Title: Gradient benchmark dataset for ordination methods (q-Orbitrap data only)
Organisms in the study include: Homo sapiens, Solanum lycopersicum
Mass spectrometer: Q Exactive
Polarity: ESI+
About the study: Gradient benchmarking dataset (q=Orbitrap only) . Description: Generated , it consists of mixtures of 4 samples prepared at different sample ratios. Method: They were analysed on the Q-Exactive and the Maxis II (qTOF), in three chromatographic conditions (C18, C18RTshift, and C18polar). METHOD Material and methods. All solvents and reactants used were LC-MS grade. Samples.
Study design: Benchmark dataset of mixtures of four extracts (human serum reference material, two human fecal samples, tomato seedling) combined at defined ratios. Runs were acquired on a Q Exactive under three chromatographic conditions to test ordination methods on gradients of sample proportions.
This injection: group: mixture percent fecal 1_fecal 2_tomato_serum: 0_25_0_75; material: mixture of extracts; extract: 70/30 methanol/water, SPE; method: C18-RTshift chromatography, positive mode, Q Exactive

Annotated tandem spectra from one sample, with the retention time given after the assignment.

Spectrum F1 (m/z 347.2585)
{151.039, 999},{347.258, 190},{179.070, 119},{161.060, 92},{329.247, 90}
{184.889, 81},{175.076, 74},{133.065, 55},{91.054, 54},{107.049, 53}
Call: Composition C22H35O3+; not identified further. Class: Benzene and substituted derivatives. (p = 1.00). RT 10.6 min.
Chance of each structure for C22H34O3 [M+H]+: Ginkgolic acid, CCCCCCC=CCCCCCCCc1cccc(O)c1C(=O)O 30%; other 70%
Assigned peaks: 347.258 = C22H35O3+ (precursor); 329.247 = C22H33O2+; 179.070 = C10H11O3+; 175.076 = C11H11O2+; 161.060 = C10H9O2+; 151.039 = C8H7O3+; 133.065 = C9H9O+; 107.049 = C7H7O+; 91.054 = C7H7+

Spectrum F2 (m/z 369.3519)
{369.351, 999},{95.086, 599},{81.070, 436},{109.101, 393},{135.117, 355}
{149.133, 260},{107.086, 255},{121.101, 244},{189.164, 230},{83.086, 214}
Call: Composition C27H45+; not identified further. Class: Steroids and steroid derivatives. (p = 1.00). RT 9.7 min.
Assigned peaks: 369.351 = C27H45+ (precursor); 189.164 = C14H21+; 149.133 = C11H17+; 135.117 = C10H15+; 121.101 = C9H13+; 109.101 = C8H13+; 107.086 = C8H11+; 95.086 = C7H11+; 83.086 = C6H11+; 81.070 = C6H9+

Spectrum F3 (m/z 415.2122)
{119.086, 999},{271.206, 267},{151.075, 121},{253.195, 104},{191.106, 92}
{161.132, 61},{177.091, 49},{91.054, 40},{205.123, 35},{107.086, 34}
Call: Tentative composition C24H31O6+. (p = 0.79). RT 10.5 min.
Assigned peaks: 271.206 = C19H27O+; 253.195 = C19H25+; 191.106 = C12H15O2+; 177.091 = C11H13O2+; 161.132 = C12H17+; 151.075 = C9H11O2+; 119.086 = C9H11+

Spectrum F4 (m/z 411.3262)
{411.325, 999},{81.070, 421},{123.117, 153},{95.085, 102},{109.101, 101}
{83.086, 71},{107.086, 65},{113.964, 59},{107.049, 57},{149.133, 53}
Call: Composition C28H43O2+; not identified further. Class: Steroids and steroid derivatives. (p = 1.00). RT 9.7 min.
Assigned peaks: 411.325 = C28H43O2+ (precursor); 149.133 = C11H17+; 123.117 = C9H15+; 109.101 = C8H13+; 107.086 = C8H11+; 107.049 = C7H7O+; 95.085 = C7H11+; 83.086 = C6H11+; 81.070 = C6H9+

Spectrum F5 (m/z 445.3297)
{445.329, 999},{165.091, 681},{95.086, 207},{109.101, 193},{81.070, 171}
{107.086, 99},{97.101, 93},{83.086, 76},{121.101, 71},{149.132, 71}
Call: Composition C28H45O4+; not identified further. (p = 0.95). RT 9.5 min.
Assigned peaks: 445.329 = C28H45O4+ (precursor); 165.091 = C10H13O2+; 149.132 = C11H17+; 121.101 = C9H13+; 109.101 = C8H13+; 107.086 = C8H11+; 97.101 = C7H13+; 95.086 = C7H11+; 83.086 = C6H11+; 81.070 = C6H9+

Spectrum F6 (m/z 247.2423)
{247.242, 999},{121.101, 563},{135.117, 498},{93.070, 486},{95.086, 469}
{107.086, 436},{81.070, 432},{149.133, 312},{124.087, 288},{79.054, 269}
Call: Composition C18H31+; not identified further. (p = 1.00). RT 9.9 min.
Assigned peaks: 247.242 = C18H31+ (precursor); 149.133 = C11H17+; 135.117 = C10H15+; 121.101 = C9H13+; 107.086 = C8H11+; 95.086 = C7H11+; 93.070 = C7H9+; 81.070 = C6H9+; 79.054 = C6H7+

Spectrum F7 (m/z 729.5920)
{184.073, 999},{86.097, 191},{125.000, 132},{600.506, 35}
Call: sphingomyelin; SM 36:2;O2; C41H81N2O6P; [M+H]+. Only the total of carbons and double bonds is known. RT 11.1 min.
Assigned peaks: 184.073 = C5H15NO4P+; 125.000 = C2H6O4P+; 86.097 = C5H12N+

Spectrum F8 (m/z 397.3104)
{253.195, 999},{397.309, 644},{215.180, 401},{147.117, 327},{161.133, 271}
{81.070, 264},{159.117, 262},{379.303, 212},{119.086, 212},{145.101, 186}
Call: Composition C27H41O2+; not identified further. (p = 1.00). RT 9.7 min.
Assigned peaks: 397.309 = C27H41O2+ (precursor); 253.195 = C19H25+; 215.180 = C16H23+; 161.133 = C12H17+; 159.117 = C12H15+; 147.117 = C11H15+; 145.101 = C11H13+; 119.086 = C9H11+; 81.070 = C6H9+

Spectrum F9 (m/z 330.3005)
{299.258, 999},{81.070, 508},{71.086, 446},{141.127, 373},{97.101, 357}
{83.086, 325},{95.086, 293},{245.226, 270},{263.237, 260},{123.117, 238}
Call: Composition C19H40NO3+; not identified further. (p = 1.00). RT 9.5 min.
Assigned peaks: 299.258 = C18H35O3+; 263.237 = C18H31O+; 245.226 = C18H29+; 141.127 = C9H17O+; 123.117 = C9H15+; 97.101 = C7H13+; 95.086 = C7H11+; 83.086 = C6H11+; 81.070 = C6H9+; 71.086 = C5H11+

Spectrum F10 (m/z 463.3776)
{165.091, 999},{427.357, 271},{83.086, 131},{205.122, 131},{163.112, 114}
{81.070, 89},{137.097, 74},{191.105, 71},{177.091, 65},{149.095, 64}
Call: Ion C29H51O4+, likely [M+H]+ of C29H50O4; structure open. Class: Prenol lipids. (p = 0.94). RT 9.4 min.
Chance of each structure for C29H50O4 [M+H]+: Cc1c(C)c2c(c(C)c1O)CCC(C)(CCCC(C)CCCC(C)(O)CCCC(C)(C)O)O2 24%; Cc1c(C)c2c(c(C)c1O)CCC(C)(CCCC(C)CC(O)CC(C)CCCC(C)(C)O)O2 9%; other 67%
Assigned peaks: 427.357 = C29H47O2+; 205.122 = C13H17O2+; 177.091 = C11H13O2+; 165.091 = C10H13O2+; 163.112 = C11H15O+; 149.095 = C10H13O+; 137.097 = C9H13O+; 83.086 = C6H11+; 81.070 = C6H9+

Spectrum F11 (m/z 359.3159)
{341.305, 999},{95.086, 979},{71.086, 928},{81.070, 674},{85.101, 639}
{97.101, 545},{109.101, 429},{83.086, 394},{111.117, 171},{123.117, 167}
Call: Level 3: C21H42O4 | [M+H]+ | MG 18:0 or isomer. RT 10.2 min.
Assigned peaks: 341.305 = C21H41O3+; 123.117 = C9H15+; 111.117 = C8H15+; 109.101 = C8H13+; 97.101 = C7H13+; 95.086 = C7H11+; 85.101 = C6H13+; 83.086 = C6H11+; 81.070 = C6H9+; 71.086 = C5H11+

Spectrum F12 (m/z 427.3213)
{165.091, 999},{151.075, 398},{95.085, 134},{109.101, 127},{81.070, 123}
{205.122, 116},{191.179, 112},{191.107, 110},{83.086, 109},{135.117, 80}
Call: Composition C28H43O3+; not identified further. Class: Prenol lipids. (p = 0.99). RT 9.7 min.
Assigned peaks: 205.122 = C13H17O2+; 191.179 = C14H23+; 191.107 = C12H15O2+; 165.091 = C10H13O2+; 151.075 = C9H11O2+; 135.117 = C10H15+; 109.101 = C8H13+; 95.085 = C7H11+; 83.086 = C6H11+; 81.070 = C6H9+

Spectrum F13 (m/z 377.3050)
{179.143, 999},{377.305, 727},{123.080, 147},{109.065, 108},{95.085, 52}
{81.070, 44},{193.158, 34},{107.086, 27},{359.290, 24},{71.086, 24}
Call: Tentative composition C24H41O3+. (p = 0.84). RT 10.4 min.
Assigned peaks: 377.305 = C24H41O3+ (precursor); 179.143 = C12H19O+; 123.080 = C8H11O+; 109.065 = C7H9O+; 95.085 = C7H11+; 81.070 = C6H9+

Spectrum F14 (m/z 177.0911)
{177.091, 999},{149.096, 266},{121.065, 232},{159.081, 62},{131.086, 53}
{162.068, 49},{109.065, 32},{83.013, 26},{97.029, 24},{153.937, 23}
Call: Composition C11H13O2+; not identified further. (p = 0.99). RT 9.6 min.
Assigned peaks: 177.091 = C11H13O2+ (precursor); 162.068 = C10H10O2+•; 159.081 = C11H11O+; 149.096 = C10H13O+; 131.086 = C10H11+; 121.065 = C8H9O+; 109.065 = C7H9O+; 97.029 = C5H5O2+; 83.013 = C4H3O2+

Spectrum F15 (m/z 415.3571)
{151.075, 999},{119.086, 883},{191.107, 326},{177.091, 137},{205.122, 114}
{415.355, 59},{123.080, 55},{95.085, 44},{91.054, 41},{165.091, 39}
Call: Composition C28H47O2+; not identified further. (p = 0.98). RT 10.3 min.
Chance of each structure for C28H46O2 [M+H]+: CC(C)=CCCC(C)CCCC(C)CCCC1(C)CCc2cc(O)c(C)c(C)c2O1 8%; CC(=CCCC(C)CCCC1(C)CCc2c(C)c(O)cc(C)c2O1)CCCC(C)C 8%; CC(=CCC1=CC(=O)C(C)=C(C)C1=O)CCCC(C)CCCC(C)CCCC(C)C 7%; other 77%
Assigned peaks: 415.355 = C28H47O2+ (precursor); 205.122 = C13H17O2+; 191.107 = C12H15O2+; 177.091 = C11H13O2+; 151.075 = C9H11O2+; 123.080 = C8H11O+; 119.086 = C9H11+; 95.085 = C7H11+; 91.054 = C7H7+

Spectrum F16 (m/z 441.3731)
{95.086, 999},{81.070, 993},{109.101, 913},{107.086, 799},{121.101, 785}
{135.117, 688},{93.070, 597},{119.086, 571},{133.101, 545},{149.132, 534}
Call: Composition C30H49O2+; not identified further. Class: Prenol lipids. (p = 1.00). RT 10.0 min.
Assigned peaks: 149.132 = C11H17+; 135.117 = C10H15+; 133.101 = C10H13+; 121.101 = C9H13+; 119.086 = C9H11+; 109.101 = C8H13+; 107.086 = C8H11+; 95.086 = C7H11+; 93.070 = C7H9+; 81.070 = C6H9+

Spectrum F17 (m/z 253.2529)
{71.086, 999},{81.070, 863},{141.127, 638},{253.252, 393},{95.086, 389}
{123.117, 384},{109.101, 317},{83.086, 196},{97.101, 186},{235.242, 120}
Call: Composition C17H33O+; not identified further. Class: Fatty Acyls. (p = 1.00). RT 9.4 min.
Assigned peaks: 253.252 = C17H33O+ (precursor); 235.242 = C17H31+; 141.127 = C9H17O+; 123.117 = C9H15+; 109.101 = C8H13+; 97.101 = C7H13+; 95.086 = C7H11+; 83.086 = C6H11+; 81.070 = C6H9+; 71.086 = C5H11+

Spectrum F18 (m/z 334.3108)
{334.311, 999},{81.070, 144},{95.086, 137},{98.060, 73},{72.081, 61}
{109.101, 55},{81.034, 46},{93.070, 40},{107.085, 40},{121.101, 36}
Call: Composition C22H40NO+; not identified further. (p = 1.00). RT 10.0 min.
Assigned peaks: 334.311 = C22H40NO+ (precursor); 121.101 = C9H13+; 109.101 = C8H13+; 107.085 = C8H11+; 98.060 = C5H8NO+; 95.086 = C7H11+; 93.070 = C7H9+; 81.070 = C6H9+; 81.034 = C5H5O+; 72.081 = C4H10N+

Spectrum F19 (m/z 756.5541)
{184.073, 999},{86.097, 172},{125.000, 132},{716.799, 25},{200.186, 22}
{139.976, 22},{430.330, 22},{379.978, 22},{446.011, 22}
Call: [M+H]+ of PC 34:3, C42H78NO8P (rule-based lipid annotation). Only the total of carbons and double bonds is known. RT 11.0 min.
Assigned peaks: 184.073 = C5H15NO4P+; 125.000 = C2H6O4P+; 86.097 = C5H12N+

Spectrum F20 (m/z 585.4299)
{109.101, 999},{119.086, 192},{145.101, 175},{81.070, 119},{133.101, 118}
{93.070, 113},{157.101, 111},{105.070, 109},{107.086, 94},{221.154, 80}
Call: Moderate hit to Antheraxanthin, CC(C=CC=C(C)C=CC1=C(C)CC(O)CC1(C)C)=CC=CC=C(C)C=CC=C(C)C=CC12OC1(C)CC(O)CC2(C)C; C40H56O3 as [M+H]+. The formula is firmer than the structure. Compound class: Lipids and lipid-like molecules / Prenol lipids. RT 10.3 min.
Assigned peaks: 221.154 = C14H21O2+; 157.101 = C12H13+; 145.101 = C11H13+; 133.101 = C10H13+; 119.086 = C9H11+; 109.101 = C8H13+; 107.086 = C8H11+; 105.070 = C8H9+; 93.070 = C7H9+

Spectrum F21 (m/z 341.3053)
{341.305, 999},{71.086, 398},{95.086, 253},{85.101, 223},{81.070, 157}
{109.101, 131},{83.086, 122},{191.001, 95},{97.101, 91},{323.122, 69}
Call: Composition C21H41O3+; not identified further. Class: Glycerolipids. (p = 1.00). RT 10.2 min.
Assigned peaks: 341.305 = C21H41O3+ (precursor); 109.101 = C8H13+; 97.101 = C7H13+; 95.086 = C7H11+; 85.101 = C6H13+; 83.086 = C6H11+; 81.070 = C6H9+; 71.086 = C5H11+

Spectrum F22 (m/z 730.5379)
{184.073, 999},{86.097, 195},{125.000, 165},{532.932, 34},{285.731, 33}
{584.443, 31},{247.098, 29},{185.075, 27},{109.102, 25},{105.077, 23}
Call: phosphatidylcholine; PC 32:2; C40H76NO8P; [M+H]+. Sum composition; the individual chains are not resolved. RT 10.6 min.
Assigned peaks: 184.073 = C5H15NO4P+; 125.000 = C2H6O4P+; 86.097 = C5H12N+

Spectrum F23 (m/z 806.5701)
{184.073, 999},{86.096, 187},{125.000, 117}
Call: [M+H]+ of PC 38:6, C46H80NO8P (rule-based lipid annotation). Only the total of carbons and double bonds is known. RT 10.9 min.
Assigned peaks: 184.073 = C5H15NO4P+; 125.000 = C2H6O4P+; 86.096 = C5H12N+

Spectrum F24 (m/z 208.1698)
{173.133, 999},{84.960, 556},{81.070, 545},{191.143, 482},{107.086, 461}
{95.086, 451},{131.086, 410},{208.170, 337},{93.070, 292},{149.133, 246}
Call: Composition C13H22NO+; not identified further. (p = 0.99). RT 9.6 min.
Assigned peaks: 208.170 = C13H22NO+ (precursor); 191.143 = C13H19O+; 173.133 = C13H17+; 149.133 = C11H17+; 131.086 = C10H11+; 107.086 = C8H11+; 95.086 = C7H11+; 93.070 = C7H9+; 81.070 = C6H9+

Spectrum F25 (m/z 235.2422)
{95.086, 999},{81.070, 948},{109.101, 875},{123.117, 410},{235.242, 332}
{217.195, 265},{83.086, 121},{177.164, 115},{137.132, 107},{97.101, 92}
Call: Composition C17H31+; not identified further. Class: Unsaturated hydrocarbons. (p = 1.00). RT 9.5 min.
Assigned peaks: 235.242 = C17H31+ (precursor); 177.164 = C13H21+; 137.132 = C10H17+; 123.117 = C9H15+; 109.101 = C8H13+; 97.101 = C7H13+; 95.086 = C7H11+; 83.086 = C6H11+; 81.070 = C6H9+

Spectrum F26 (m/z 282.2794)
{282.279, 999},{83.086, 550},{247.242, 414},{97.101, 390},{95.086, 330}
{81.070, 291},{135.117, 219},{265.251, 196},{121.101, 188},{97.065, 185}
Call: Composition C18H36NO+; not identified further. Class: Fatty Acyls. (p = 1.00). RT 11.3 min.
Assigned peaks: 282.279 = C18H36NO+ (precursor); 247.242 = C18H31+; 135.117 = C10H15+; 121.101 = C9H13+; 97.101 = C7H13+; 97.065 = C6H9O+; 95.086 = C7H11+; 83.086 = C6H11+; 81.070 = C6H9+

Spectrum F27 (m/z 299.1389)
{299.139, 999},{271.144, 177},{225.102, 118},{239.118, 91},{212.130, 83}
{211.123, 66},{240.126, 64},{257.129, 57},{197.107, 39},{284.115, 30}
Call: Ion C17H19N2O3+, likely [M+H]+ of C17H18N2O3; structure open. (p = 0.80). RT 11.0 min.
Assigned peaks: 299.139 = C17H19N2O3+ (precursor); 284.115 = C16H16N2O3+•; 271.144 = C16H19N2O2+; 257.129 = C15H17N2O2+; 240.126 = C15H16N2O+•; 239.118 = C15H15N2O+; 225.102 = C14H13N2O+; 212.130 = C14H16N2+•; 211.123 = C14H15N2+; 197.107 = C13H13N2+

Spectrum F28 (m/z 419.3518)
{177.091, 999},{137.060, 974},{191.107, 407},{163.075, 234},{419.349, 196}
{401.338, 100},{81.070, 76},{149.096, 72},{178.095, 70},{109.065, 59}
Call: Composition C27H47O3+; not identified further. Class: Prenol lipids. (p = 1.00). RT 10.0 min.
Assigned peaks: 419.349 = C27H47O3+ (precursor); 191.107 = C12H15O2+; 177.091 = C11H13O2+; 163.075 = C10H11O2+; 149.096 = C10H13O+; 137.060 = C8H9O2+; 109.065 = C7H9O+; 81.070 = C6H9+

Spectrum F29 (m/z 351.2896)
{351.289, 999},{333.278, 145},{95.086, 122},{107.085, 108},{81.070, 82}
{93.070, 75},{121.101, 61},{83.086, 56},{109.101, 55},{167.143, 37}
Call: Level 3: related to FA 20:2, with +C2H2O (+42.0106 Da). Formula C22H38O3, [M+H]+. The scaffold is a hypothesis. RT 10.4 min.
Assigned peaks: 351.289 = C22H39O3+ (precursor); 333.278 = C22H37O2+; 121.101 = C9H13+; 109.101 = C8H13+; 107.085 = C8H11+; 95.086 = C7H11+; 93.070 = C7H9+; 83.086 = C6H11+; 81.070 = C6H9+

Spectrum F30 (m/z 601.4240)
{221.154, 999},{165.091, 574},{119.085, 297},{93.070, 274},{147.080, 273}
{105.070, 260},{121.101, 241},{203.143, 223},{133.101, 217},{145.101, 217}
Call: Composition C40H57O4+; not identified further. Class: Prenol lipids. (p = 1.00). RT 10.2 min.
Assigned peaks: 221.154 = C14H21O2+; 203.143 = C14H19O+; 165.091 = C10H13O2+; 147.080 = C10H11O+; 145.101 = C11H13+; 133.101 = C10H13+; 121.101 = C9H13+; 119.085 = C9H11+; 105.070 = C8H9+; 93.070 = C7H9+

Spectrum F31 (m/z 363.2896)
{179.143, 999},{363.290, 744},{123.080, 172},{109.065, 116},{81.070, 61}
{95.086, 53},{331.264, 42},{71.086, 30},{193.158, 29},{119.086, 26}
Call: Composition C23H39O3+; not identified further. Class: Fatty Acyls. (p = 0.96). RT 11.3 min.
Assigned peaks: 363.290 = C23H39O3+ (precursor); 331.264 = C22H35O2+; 179.143 = C12H19O+; 123.080 = C8H11O+; 109.065 = C7H9O+; 95.086 = C7H11+; 81.070 = C6H9+

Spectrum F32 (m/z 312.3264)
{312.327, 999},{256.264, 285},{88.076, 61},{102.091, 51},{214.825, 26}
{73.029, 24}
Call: Ion C20H42NO+, likely [M+H]+ of C20H41NO; structure open. (p = 0.92). RT 10.6 min.
Chance of each structure for C20H41NO [M+H]+: N-butylhexadecanamide, CCCCCCCCCCCCCCCC(=O)NCCCC 44%; Palmitamide, N-isobutyl-, CCCCCCCCCCCCCCCC(=O)NCC(C)C 3%; other 53%
Assigned peaks: 312.327 = C20H42NO+ (precursor); 256.264 = C16H34NO+; 102.091 = C5H12NO+; 88.076 = C4H10NO+
